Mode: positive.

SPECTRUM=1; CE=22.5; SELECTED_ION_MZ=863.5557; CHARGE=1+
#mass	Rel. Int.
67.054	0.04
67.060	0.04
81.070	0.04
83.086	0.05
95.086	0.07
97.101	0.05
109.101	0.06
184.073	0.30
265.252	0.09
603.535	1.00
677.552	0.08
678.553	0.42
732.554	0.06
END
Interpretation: Ion formula C50H81NaO8P+; adduct and structure open. This ion alone may not settle the call. Elutes at 466 s.
Peak formulas, by exact mass: 677.552: C45H73O4+; 265.252: C18H33O+; 184.073: C9H12O4+•; 109.101: C8H13+; 97.101: C7H13+; 95.086: C7H11+; 83.086: C6H11+; 81.070: C6H9+; 67.054: C5H7+

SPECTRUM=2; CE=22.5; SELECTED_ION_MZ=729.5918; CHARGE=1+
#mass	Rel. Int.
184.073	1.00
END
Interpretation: [M+H]+ of SM 36:2;O2, C41H81N2O6P. Elutes at 467 s.
Peak formulas, by exact mass: 184.073: C5H15NO4P+

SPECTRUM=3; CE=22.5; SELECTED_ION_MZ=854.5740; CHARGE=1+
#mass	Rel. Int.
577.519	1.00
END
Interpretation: [M+NH4]+ of PI 34:1, C43H81O13P (rule-based lipid annotation). Elutes at 467 s.
Peak formulas, by exact mass: 577.519: C37H69O4+

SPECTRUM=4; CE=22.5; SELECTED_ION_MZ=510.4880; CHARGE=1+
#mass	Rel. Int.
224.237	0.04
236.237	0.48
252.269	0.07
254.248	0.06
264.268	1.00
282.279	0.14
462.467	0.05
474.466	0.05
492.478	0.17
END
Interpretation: Level 3: Cer 32:1;O2 | C32H63NO3 | [M+H]+. Elutes at 467 s.
Peak formulas, by exact mass: 492.478: C32H62NO2+; 474.466: C32H60NO+; 462.467: C31H60NO+; 282.279: C18H36NO+; 264.268: C18H34N+; 254.248: C16H32NO+; 252.269: C17H34N+; 236.237: C16H30N+; 224.237: C15H30N+

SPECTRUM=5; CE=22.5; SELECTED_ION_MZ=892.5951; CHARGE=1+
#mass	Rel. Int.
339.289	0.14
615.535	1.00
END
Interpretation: phosphatidylinositol; PI 37:3; C46H83O13P; [M+NH4]+. Elutes at 468 s.
Peak formulas, by exact mass: 615.535: C40H71O4+; 339.289: C21H39O3+

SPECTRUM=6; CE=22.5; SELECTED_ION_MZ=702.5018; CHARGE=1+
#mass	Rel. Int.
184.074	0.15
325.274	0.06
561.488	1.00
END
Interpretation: Ion formula C38H73NO8P+; adduct and structure open. Class: Glycerophospholipids. Elutes at 468 s.
Peak formulas, by exact mass: 561.488: C36H65O4+; 325.274: C20H37O3+; 184.074: C5H15NO4P+

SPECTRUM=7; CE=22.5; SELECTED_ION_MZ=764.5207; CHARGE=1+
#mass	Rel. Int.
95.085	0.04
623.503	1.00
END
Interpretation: phosphatidylethanolamine; PE 38:6; C43H74NO8P; [M+H]+. Elutes at 469 s.
Peak formulas, by exact mass: 623.503: C41H67O4+; 95.085: C7H11+

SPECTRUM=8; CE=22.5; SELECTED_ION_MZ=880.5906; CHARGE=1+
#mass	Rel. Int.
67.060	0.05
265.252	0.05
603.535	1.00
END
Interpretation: PI 36:2, C45H83O13P, [M+NH4]+; phosphatidylinositol by its class-specific fragments. Sum composition; the individual chains are not resolved. Elutes at 469 s.
Peak formulas, by exact mass: 603.535: C39H71O4+; 265.252: C18H33O+

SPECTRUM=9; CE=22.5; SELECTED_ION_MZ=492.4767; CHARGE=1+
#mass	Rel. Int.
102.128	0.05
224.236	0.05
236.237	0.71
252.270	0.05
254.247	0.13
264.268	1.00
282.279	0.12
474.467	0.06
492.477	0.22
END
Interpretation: Ion formula C32H62NO2+; adduct and structure open. Class: Sphingolipids. May be an in-source fragment of scan 4. Elutes at 470 s.
Peak formulas, by exact mass: 492.477: precursor; 474.467: C32H60NO+; 282.279: C18H36NO+; 264.268: C18H34N+; 254.247: C16H32NO+; 252.270: C17H34N+; 236.237: C16H30N+; 224.236: C15H30N+; 102.128: C6H16N+

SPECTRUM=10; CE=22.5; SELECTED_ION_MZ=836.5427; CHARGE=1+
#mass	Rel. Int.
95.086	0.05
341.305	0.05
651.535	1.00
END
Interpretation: PS 40:6, C46H78NO10P, [M+H]+; phosphatidylserine by its class-specific fragments. Elutes at 470 s.
Peak formulas, by exact mass: 341.305: C21H41O3+; 95.086: C7H11+

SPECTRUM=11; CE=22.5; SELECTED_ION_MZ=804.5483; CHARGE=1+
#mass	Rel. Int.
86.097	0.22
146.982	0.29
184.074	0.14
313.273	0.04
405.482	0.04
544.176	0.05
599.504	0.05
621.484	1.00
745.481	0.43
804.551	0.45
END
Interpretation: Likely formula C44H80NO8P ([M+Na]+, ion C44H80NNaO8P+). Class: Glycerophospholipids. Elutes at 471 s.
Peak formulas, by exact mass: 804.551: precursor; 745.481: C41H71NaO8P+; 313.273: C19H37O3+; 146.982: C2H5NaO4P+; 86.097: C5H12N+

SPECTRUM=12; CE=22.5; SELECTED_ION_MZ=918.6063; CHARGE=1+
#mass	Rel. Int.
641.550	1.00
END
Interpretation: phosphatidylinositol; PI 39:4; C48H85O13P; [M+NH4]+. Elutes at 472 s.
Peak formulas, by exact mass: 641.550: C42H73O4+

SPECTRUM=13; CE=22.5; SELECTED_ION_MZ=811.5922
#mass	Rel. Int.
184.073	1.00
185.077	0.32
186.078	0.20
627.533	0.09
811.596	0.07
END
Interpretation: No confident match or formula. Elutes at 472 s.

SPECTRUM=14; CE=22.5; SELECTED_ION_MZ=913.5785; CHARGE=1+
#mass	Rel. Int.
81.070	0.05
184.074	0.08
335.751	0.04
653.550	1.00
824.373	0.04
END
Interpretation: [M+H]+ of PI 40:5, C49H85O13P. Elutes at 473 s.
Peak formulas, by exact mass: 81.070: C6H9+

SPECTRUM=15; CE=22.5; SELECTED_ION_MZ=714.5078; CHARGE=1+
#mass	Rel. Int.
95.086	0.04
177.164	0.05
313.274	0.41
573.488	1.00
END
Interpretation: Lipid: PE 34:3 (C39H72NO8P, [M+H]+). Elutes at 473 s.
Peak formulas, by exact mass: 573.488: C37H65O4+; 313.274: C19H37O3+; 177.164: C13H21+; 95.086: C7H11+

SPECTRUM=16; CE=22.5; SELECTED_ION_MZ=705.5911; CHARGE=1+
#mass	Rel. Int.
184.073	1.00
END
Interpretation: Ion formula C39H82N2O6P+; adduct and structure open. Class: Sphingolipids. Elutes at 476 s.
Peak formulas, by exact mass: 184.073: C5H15NO4P+

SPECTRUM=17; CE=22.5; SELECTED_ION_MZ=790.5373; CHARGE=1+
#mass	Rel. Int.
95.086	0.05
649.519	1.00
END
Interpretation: Level 3: PE 40:7 | C45H76NO8P | [M+H]+. Elutes at 477 s.
Peak formulas, by exact mass: 649.519: C43H69O4+; 95.086: C7H11+

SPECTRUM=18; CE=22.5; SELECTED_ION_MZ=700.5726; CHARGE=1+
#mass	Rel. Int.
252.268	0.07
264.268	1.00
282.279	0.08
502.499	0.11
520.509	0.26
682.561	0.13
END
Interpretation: Lipid: HexCer 18:1;O2/16:0 (C40H77NO8, [M+H]+). Elutes at 477 s.
Peak formulas, by exact mass: 682.561: C40H76NO7+; 520.509: C34H66NO2+; 502.499: C34H64NO+; 282.279: C18H36NO+; 264.268: C18H34N+; 252.268: C17H34N+

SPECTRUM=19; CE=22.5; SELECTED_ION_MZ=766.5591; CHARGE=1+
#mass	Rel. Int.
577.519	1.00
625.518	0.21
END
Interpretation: Lipid: PG 34:1 (C40H77O10P, [M+NH4]+). Elutes at 477 s.
Peak formulas, by exact mass: 625.518: C34H74O7P+; 577.519: C37H69O4+

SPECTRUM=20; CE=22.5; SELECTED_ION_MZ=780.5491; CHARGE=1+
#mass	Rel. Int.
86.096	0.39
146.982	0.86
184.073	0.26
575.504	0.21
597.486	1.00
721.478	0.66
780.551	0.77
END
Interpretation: Likely formula C42H80NO8P ([M+Na]+, ion C42H80NNaO8P+). Class: Glycerophospholipids. Elutes at 477 s.
Peak formulas, by exact mass: 780.551: precursor; 721.478: C39H71NaO8P+; 146.982: C2H5NaO4P+; 86.096: C5H12N+

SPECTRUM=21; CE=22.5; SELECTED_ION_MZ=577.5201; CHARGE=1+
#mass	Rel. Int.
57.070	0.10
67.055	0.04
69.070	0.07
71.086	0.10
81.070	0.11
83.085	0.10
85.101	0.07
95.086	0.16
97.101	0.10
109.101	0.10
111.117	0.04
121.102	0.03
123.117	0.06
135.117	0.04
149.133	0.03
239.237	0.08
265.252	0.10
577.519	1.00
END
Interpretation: Ion formula C37H69O4+; adduct and structure open. Class: Glycerolipids. Elutes at 478 s.
Peak formulas, by exact mass: 577.519: precursor; 265.252: C18H33O+; 239.237: C16H31O+; 149.133: C11H17+; 135.117: C10H15+; 123.117: C9H15+; 121.102: C9H13+; 111.117: C8H15+; 109.101: C8H13+; 97.101: C7H13+; 95.086: C7H11+; 85.101: C6H13+; 83.085: C6H11+; 81.070: C6H9+; 71.086: C5H11+; 69.070: C5H9+; 67.055: C5H7+; 57.070: C4H9+

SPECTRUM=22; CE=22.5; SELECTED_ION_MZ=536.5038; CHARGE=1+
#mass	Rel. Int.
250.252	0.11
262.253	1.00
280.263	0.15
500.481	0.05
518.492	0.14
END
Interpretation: Likely formula C34H65NO3 ([M+H]+, ion C34H66NO3+). Class: Sphingolipids. Elutes at 478 s.
Peak formulas, by exact mass: 518.492: C34H64NO2+; 500.481: C34H62NO+; 280.263: C18H34NO+; 262.253: C18H32N+; 250.252: C17H32N+

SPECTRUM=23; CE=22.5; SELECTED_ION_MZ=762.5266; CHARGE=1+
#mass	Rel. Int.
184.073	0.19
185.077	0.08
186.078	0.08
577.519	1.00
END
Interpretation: phosphatidylserine; PS 34:1; C40H76NO10P; [M+H]+. Elutes at 479 s.
Peak formulas, by exact mass: 577.519: C37H69O4+

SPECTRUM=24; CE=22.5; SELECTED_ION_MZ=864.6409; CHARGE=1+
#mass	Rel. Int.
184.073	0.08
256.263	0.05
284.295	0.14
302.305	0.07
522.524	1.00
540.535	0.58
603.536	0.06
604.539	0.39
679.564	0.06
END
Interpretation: Likely formula C46H89NO13 ([M+H]+, ion C46H90NO13+). Class: Sphingolipids. Elutes at 479 s.
Peak formulas, by exact mass: 604.539: C39H72O4+•; 540.535: C34H70NO3+; 522.524: C34H68NO2+; 302.305: C18H40NO2+; 284.295: C18H38NO+; 256.263: C16H34NO+

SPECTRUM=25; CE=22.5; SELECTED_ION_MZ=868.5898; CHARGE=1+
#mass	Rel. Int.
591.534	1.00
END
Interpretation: Level 3: PI 35:1 | C44H83O13P | [M+NH4]+. Elutes at 479 s.
Peak formulas, by exact mass: 591.534: C38H71O4+

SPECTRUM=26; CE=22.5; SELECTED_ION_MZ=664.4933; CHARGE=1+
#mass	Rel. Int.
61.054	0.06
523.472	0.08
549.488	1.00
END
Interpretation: Ion formula C35H71NO8P+; adduct and structure open. Class: Glycerophospholipids. Elutes at 482 s.
Peak formulas, by exact mass: 523.472: C33H63O4+

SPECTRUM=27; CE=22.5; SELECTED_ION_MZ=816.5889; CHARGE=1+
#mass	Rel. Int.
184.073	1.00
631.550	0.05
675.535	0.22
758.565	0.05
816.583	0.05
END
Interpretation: Level 3: PC O-40:8 | C48H82NO7P | [M+H]+. Elutes at 483 s.
Peak formulas, by exact mass: 816.583: precursor; 184.073: C5H15NO4P+

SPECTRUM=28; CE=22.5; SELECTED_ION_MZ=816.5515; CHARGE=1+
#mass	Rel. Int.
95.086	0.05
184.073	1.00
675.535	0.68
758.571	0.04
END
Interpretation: Ion formula C47H79NO8P+; adduct and structure open. Class: Glycerophospholipids. Elutes at 484 s.
Peak formulas, by exact mass: 675.535: C45H71O4+; 184.073: C5H15NO4P+; 95.086: C7H11+

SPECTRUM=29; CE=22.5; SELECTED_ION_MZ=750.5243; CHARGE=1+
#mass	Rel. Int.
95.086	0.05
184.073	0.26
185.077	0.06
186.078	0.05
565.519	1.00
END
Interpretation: Lipid: PS 33:0 (C39H76NO10P, [M+H]+). Sum composition; the individual chains are not resolved. Elutes at 487 s.
Peak formulas, by exact mass: 565.519: C36H69O4+; 95.086: C7H11+

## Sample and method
Source: Homo sapiens
Acquired on: Thermo Q Exactive Orbitrap
Treatment: untreated control
Method: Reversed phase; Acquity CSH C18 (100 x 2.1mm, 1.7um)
Time: 24 h
Material: HepG2 cells
Strain: HepG2
Sample: variable: Control
Data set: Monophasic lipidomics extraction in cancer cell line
